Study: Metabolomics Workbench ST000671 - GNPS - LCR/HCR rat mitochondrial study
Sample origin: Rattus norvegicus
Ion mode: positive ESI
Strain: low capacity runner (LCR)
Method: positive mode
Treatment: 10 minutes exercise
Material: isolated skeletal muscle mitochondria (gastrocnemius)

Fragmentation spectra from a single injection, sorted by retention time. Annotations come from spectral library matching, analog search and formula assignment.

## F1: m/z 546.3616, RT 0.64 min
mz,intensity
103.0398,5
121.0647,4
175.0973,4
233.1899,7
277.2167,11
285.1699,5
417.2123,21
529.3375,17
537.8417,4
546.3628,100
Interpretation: C28H52NO9+; most likely C28H48O9 as [M+NH4]+. No structure assigned.
Ranked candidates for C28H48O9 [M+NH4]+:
CC(C)(C)CC(C)(C)c1ccc(OCCOCCOCCOCCOCCOCCOCC(=O)O)cc1 (in silico): 0.19
CCCCCCCCc1ccc(OCCOCCOCCOCCOCCOCCOCC(=O)O)cc1: 0.10
other: 0.71
Peak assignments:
546.3628 precursor
529.3375 C28H49O9+ (loss of NH3)
417.2123 C20H33O9+
285.1699 C15H25O5+
277.2167 C18H29O2+
233.1899 C16H25O+
175.0973 C8H15O4+
121.0647 C8H9O+
103.0398 C4H7O3+

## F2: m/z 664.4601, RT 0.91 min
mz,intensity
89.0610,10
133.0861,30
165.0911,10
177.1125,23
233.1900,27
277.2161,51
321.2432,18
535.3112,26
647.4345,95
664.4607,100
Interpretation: C34H66NO11+; most likely C34H62O11 as [M+NH4]+. No structure assigned. Class: Benzene and substituted derivatives.
Ranked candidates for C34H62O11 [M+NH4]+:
Oxtoxynol-10, CC(C)(C)CC(C)(C)c1ccc(OCCOCCOCCOCCOCCOCCOCCOCCOCCOCCO)cc1: 0.48
other: 0.52
Peak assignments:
664.4607 precursor
647.4345 C34H63O11+ (loss of NH3)
535.3112 C26H47O11+
321.2432 C20H33O3+
277.2161 C18H29O2+
233.1900 C16H25O+
177.1125 C8H17O4+
165.0911 C10H13O2+
133.0861 C6H13O3+

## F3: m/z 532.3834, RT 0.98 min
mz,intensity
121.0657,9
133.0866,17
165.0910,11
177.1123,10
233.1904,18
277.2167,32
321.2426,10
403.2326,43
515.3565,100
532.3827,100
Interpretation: C28H54NO8+; most likely C28H50O8 as [M+NH4]+. No structure assigned.
Ranked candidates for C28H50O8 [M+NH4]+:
CC(C)(C)CC(C)(C)c1ccc(OCCOCCOCCOCCOCCOCCOCCO)cc1: 0.58
CCCCCC(C)(C)c1ccc(OCCOCCOCCOCCOCCOCCOCCO)cc1: 0.03
other: 0.39
Peak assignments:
532.3827 precursor
515.3565 C28H51O8+ (loss of NH3)
403.2326 C20H35O8+
277.2167 C18H29O2+
233.1904 C16H25O+
165.0910 C10H13O2+
121.0657 C8H9O+

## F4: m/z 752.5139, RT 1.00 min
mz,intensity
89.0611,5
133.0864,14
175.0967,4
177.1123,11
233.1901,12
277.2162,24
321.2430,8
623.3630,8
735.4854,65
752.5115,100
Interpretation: C38H74NO13+; most likely C38H70O13 as [M+NH4]+. No structure assigned.
Ranked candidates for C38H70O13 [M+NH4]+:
CC(C)(C)CC(C)(C)c1ccc(OCCOCCOCCOCCOCCOCCOCCOCCOCCOCCOCCOCCO)cc1: 0.48
CCCCCCCCc1ccc(OCCOCCOCCOCCOCCOCCOCCOCCOCCOCCOCCOCCO)cc1: 0.07
other: 0.45
Peak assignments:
752.5115 precursor
735.4854 C38H71O13+ (loss of NH3)
623.3630 C30H55O13+
321.2430 C20H33O3+
277.2162 C18H29O2+
233.1901 C16H25O+
177.1123 C8H17O4+
175.0967 C8H15O4+
133.0864 C6H13O3+

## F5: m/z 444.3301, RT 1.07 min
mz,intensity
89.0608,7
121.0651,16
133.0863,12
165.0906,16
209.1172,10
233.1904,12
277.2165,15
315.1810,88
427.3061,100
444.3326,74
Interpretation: C24H46NO6+; most likely C24H42O6 as [M+NH4]+. No structure assigned.
Ranked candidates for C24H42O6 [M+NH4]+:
CC(C)(C)CC(C)(C)c1ccc(OCCOCCOCCOCCOCCO)cc1: 0.59
CCCCCC(C)(C)c1ccc(OCCOCCOCCOCCOCCO)cc1: 0.05
other: 0.36
Peak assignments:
444.3326 precursor
427.3061 C24H43O6+ (loss of NH3)
315.1810 C16H27O6+
233.1904 C16H25O+
209.1172 C12H17O3+
165.0906 C10H13O2+
121.0651 C8H9O+

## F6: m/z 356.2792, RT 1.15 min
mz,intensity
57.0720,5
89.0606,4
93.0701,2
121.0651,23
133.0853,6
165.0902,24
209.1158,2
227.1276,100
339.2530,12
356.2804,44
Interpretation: Composition C20H38NO4+; not identified further. Class: Benzene and substituted derivatives.
Peak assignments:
356.2804 precursor
339.2530 C20H35O4+ (loss of NH3)
227.1276 C12H19O4+
165.0902 C10H13O2+
121.0651 C8H9O+

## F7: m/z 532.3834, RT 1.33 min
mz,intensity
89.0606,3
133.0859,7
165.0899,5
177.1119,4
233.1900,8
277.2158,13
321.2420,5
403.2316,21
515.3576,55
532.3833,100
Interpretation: C28H54NO8+; most likely C28H50O8 as [M+NH4]+. No structure assigned.
Ranked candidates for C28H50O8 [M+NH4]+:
CC(C)(C)CC(C)(C)c1ccc(OCCOCCOCCOCCOCCOCCOCCO)cc1: 0.59
CCCCCC(C)(C)c1ccc(OCCOCCOCCOCCOCCOCCOCCO)cc1: 0.03
other: 0.38
Peak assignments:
532.3833 precursor
515.3576 C28H51O8+ (loss of NH3)
403.2316 C20H35O8+
277.2158 C18H29O2+
233.1900 C16H25O+

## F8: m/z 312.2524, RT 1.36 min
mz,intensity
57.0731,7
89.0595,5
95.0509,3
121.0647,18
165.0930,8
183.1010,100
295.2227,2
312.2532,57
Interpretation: Composition C18H34NO3+; not identified further.
Peak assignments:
312.2532 precursor
183.1010 C10H15O3+
121.0647 C8H9O+

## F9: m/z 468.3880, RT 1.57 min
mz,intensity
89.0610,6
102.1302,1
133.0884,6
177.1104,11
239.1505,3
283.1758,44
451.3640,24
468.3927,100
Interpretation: C24H54NO7+; most likely C24H50O7 as [M+NH4]+. No structure assigned. Class: Organooxygen compounds.
Ranked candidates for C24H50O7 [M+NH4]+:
Hexaethylene glycol monododecyl ether, CCCCCCCCCCCCOCCOCCOCCOCCOCCOCCO: 0.45
CCCCCCCCCCC(C)OCCOCCOCCOCCOCCOCCO (in silico): 0.04
CCCCCCCC(CCCC)OCCOCCOCCOCCOCCOCCO: 0.03
other: 0.48
Peak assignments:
468.3927 precursor
451.3640 C24H51O7+ (loss of NH3)
283.1758 C12H27O7+
239.1505 C10H23O6+

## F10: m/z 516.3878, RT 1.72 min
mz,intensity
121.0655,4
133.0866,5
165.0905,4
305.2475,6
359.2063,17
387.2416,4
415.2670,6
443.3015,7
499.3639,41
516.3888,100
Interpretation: C28H54NO7+; most likely C28H50O7 as [M+NH4]+. No structure assigned.
Ranked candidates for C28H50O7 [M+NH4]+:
CCCCCCCCCCc1ccc(OCCOCCOCCOCCOCCOCCO)cc1: 0.08
CCCCCCCC(C)(C)c1ccc(OCCOCCOCCOCCOCCOCCO)cc1 (in silico): 0.03
other: 0.89
Peak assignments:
516.3888 precursor
499.3639 C28H51O7+ (loss of NH3)
443.3015 C24H43O7+ (loss of C4H11N)
415.2670 C22H39O7+
359.2063 C18H31O7+
165.0905 C10H13O2+
121.0655 C8H9O+

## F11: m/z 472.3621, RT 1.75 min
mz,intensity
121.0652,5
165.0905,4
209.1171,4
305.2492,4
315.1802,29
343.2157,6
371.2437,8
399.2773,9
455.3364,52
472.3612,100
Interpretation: C26H50NO6+; most likely C26H46O6 as [M+NH4]+. No structure assigned. Class: Benzene and substituted derivatives.
Peak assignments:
472.3612 precursor
455.3364 C26H47O6+ (loss of NH3)
371.2437 C20H35O6+
315.1802 C16H27O6+
209.1171 C12H17O3+
165.0905 C10H13O2+
121.0652 C8H9O+

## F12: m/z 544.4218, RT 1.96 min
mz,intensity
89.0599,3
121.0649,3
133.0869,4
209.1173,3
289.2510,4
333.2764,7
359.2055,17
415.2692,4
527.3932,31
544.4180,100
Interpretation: C30H58NO7+; most likely C30H54O7 as [M+NH4]+. No structure assigned. Class: Benzene and substituted derivatives.
Ranked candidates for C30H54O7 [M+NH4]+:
CC(C)(C)CC(C)(C)c1ccc(OCCOCCOCCOCCOCCOCCO)c(C(C)(C)C)c1 (in silico): 0.11
other: 0.89
Peak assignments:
544.4180 precursor
527.3932 C30H55O7+ (loss of NH3)
415.2692 C22H39O7+
359.2055 C18H31O7+
289.2510 C20H33O+
209.1173 C12H17O3+
121.0649 C8H9O+

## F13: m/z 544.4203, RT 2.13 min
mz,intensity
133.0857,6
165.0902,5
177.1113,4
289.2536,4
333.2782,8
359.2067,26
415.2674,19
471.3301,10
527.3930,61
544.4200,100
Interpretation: C30H58NO7+; most likely C30H54O7 as [M+NH4]+. No structure assigned. Class: Benzene and substituted derivatives.
Ranked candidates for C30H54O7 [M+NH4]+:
CC(C)(C)CC(C)(C)c1ccc(OCCOCCOCCOCCOCCOCCO)c(C(C)(C)C)c1 (in silico): 0.11
other: 0.89
Peak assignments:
544.4200 precursor
527.3930 C30H55O7+ (loss of NH3)
471.3301 C26H47O7+ (loss of C4H11N)
415.2674 C22H39O7+
359.2067 C18H31O7+
289.2536 C20H33O+
165.0902 C10H13O2+

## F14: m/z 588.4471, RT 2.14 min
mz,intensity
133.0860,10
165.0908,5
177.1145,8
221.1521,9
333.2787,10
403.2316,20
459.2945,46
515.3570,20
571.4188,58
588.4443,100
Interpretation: C32H62NO8+; most likely C32H58O8 as [M+NH4]+. No structure assigned.
Peak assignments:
588.4443 precursor
571.4188 C32H59O8+ (loss of NH3)
515.3570 C28H51O8+ (loss of C4H11N)
459.2945 C24H43O8+
403.2316 C20H35O8+
165.0908 C10H13O2+

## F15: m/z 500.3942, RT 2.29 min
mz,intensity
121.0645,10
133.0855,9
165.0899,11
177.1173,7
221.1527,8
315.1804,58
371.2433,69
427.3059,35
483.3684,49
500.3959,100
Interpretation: C28H54NO6+; most likely C28H50O6 as [M+NH4]+. No structure assigned.
Peak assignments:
500.3959 precursor
483.3684 C28H51O6+ (loss of NH3)
427.3059 C24H43O6+ (loss of C4H11N)
371.2433 C20H35O6+
315.1804 C16H27O6+
221.1527 C14H21O2+
121.0645 C8H9O+

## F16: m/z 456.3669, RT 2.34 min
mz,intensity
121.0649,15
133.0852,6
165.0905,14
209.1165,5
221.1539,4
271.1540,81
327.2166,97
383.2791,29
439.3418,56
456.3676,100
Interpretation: C26H50NO5+; most likely C26H46O5 as [M+NH4]+. No structure assigned.
Peak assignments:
456.3676 precursor
439.3418 C26H47O5+ (loss of NH3)
383.2791 C22H39O5+ (loss of C4H11N)
327.2166 C18H31O5+
271.1540 C14H23O5+
221.1539 C14H21O2+
209.1165 C12H17O3+
165.0905 C10H13O2+
121.0649 C8H9O+

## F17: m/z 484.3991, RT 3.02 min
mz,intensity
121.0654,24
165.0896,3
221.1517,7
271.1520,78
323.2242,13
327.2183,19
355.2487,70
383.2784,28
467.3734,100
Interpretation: Composition C28H54NO5+; not identified further.
Peak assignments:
467.3734 C28H51O5+ (loss of NH3)
383.2784 C22H39O5+
355.2487 C20H35O5+
327.2183 C18H31O5+
121.0654 C8H9O+

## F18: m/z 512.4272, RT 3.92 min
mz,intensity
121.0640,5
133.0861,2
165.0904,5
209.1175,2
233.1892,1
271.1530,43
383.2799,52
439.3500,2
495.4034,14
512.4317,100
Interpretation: C30H58NO5+; most likely C30H54O5 as [M+NH4]+. No structure assigned.
Ranked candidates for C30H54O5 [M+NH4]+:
CCCCCCCCOCCOCCOCCOCCOc1ccc(C(C)(C)CC(C)(C)C)cc1 (in silico): 0.13
other: 0.87
Peak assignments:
512.4317 precursor
495.4034 C30H55O5+ (loss of NH3)
383.2799 C22H39O5+
271.1530 C14H23O5+
209.1175 C12H17O3+
165.0904 C10H13O2+
121.0640 C8H9O+

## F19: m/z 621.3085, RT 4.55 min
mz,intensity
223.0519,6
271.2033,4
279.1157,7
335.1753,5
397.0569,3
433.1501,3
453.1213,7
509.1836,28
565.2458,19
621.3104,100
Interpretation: C33H51O7P2+; most likely C33H50O7P2 as [M+H]+. No structure assigned.
Ranked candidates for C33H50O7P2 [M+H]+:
CC(C)(C)c1ccc(OP2OCC3(CO2)COP(=O)(Oc2ccc(C(C)(C)C)cc2C(C)(C)C)OC3)c(C(C)(C)C)c1: 0.30
CC(C)(C)c1ccc(OP2(=O)OCC3(CO2)COP(=O)(c2ccc(C(C)(C)C)cc2C(C)(C)C)OC3)c(C(C)(C)C)c1 (in silico): 0.04
other: 0.66
Peak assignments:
621.3104 precursor
565.2458 C29H43O7P2+ (loss of C4H8)
509.1836 C25H35O7P2+
453.1213 C21H27O7P2+
223.0519 C11H12O3P+

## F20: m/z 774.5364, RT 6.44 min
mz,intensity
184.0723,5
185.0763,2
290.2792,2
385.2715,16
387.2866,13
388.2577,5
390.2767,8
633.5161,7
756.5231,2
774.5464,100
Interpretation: Composition C45H77NO7P+; not identified further. Class: Glycerophospholipids.
Peak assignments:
774.5464 precursor
184.0723 C5H15NO4P+

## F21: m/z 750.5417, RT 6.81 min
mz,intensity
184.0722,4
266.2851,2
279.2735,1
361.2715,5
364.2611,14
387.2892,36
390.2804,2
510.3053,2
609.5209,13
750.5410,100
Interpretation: Composition C43H77NO7P+; not identified further.
Peak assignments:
750.5410 precursor
390.2804 C27H36NO+
387.2892 C25H39O3+
364.2611 C18H39NO4P+
361.2715 C23H37O3+
266.2851 C18H36N+
184.0722 C9H12O4+•

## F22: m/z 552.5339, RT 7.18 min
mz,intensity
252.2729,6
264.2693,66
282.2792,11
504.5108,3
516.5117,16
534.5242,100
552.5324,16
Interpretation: ceramide; Cer 18:1;O2/17:0; C35H69NO3; [M+H]+.
Peak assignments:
552.5324 precursor
534.5242 C35H68NO2+ (loss of H2O)
516.5117 C35H66NO+ (loss of 2 H2O)
282.2792 C18H36NO+
264.2693 C18H34N+

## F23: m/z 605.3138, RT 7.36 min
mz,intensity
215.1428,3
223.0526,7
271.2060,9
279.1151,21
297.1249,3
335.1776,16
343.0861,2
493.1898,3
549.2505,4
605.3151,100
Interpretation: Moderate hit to Bis (2,4-di-tert-butylphenyl) pentaerythritol diphosphite, CC(C)(C)c1ccc(OP2OCC3(CO2)COP(Oc2ccc(C(C)(C)C)cc2C(C)(C)C)OC3)c(C(C)(C)C)c1; C33H50O6P2 as [M+H]+. The formula is firmer than the structure.
Peak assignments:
605.3151 precursor
335.1776 C19H28O3P+
271.2060 C19H27O+
223.0526 C11H12O3P+
215.1428 C15H19O+
